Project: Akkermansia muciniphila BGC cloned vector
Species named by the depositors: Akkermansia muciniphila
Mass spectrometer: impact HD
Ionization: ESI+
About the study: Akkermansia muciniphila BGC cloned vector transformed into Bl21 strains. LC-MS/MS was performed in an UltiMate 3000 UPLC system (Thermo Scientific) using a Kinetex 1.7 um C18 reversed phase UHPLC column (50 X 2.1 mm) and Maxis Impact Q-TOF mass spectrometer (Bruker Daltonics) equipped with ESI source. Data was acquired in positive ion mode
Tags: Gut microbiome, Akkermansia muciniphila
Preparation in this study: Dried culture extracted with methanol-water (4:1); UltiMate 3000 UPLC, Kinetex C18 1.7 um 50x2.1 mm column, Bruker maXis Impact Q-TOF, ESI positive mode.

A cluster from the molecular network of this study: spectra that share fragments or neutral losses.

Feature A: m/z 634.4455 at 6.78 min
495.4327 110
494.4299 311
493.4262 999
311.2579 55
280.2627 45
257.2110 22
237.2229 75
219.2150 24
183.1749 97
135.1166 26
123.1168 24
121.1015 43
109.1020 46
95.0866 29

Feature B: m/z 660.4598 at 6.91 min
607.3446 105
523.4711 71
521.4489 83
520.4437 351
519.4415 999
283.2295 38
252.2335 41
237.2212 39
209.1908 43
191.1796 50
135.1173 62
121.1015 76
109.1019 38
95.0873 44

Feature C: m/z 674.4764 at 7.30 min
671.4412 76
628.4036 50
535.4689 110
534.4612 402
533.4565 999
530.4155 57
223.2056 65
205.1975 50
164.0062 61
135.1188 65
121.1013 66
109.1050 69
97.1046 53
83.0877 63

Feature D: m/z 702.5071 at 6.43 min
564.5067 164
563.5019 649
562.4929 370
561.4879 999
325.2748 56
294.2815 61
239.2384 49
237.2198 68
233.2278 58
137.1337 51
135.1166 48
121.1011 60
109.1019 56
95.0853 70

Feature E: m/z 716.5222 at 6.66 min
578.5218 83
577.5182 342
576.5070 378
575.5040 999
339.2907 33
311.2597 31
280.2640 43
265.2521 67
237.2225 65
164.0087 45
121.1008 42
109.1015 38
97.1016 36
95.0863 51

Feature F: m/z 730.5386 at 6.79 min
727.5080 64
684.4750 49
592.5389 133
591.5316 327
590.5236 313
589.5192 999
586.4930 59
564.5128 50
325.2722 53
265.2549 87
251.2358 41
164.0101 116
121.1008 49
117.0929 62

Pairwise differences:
E vs D: delta m/z 14.0151, +CH2
F vs D: delta m/z 28.0315, +C2H4
E vs A: delta m/z 82.0767, +C6H10
E vs C: delta m/z 42.0458, +C3H6
E vs B: delta m/z 56.0623, +C4H8

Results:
D: Level 3: PE 33:2 | C38H72NO8P | [M+H]+. Only the total of carbons and double bonds is known.
E: [M+H]+ of PE 34:2, C39H74NO8P (rule-based lipid annotation).
F: Lipid: PE 35:2 (C40H76NO8P, [M+H]+).
A: Main product ions: 493.4262 C31H57O4+, 311.2579 C19H35O3+, 237.2229 C16H29O+, 183.1749 C12H23O+. phosphatidylethanolamine; PE 28:1; C33H64NO8P; [M+H]+.
C: PE 31:2, C36H68NO8P, [M+H]+; phosphatidylethanolamine by its class-specific fragments.
B: Fragments are those of a phosphatidylethanolamine. Mass fits PE 30:2, C35H66NO8P, as [M+H]+. Only the total of carbons and double bonds is known.
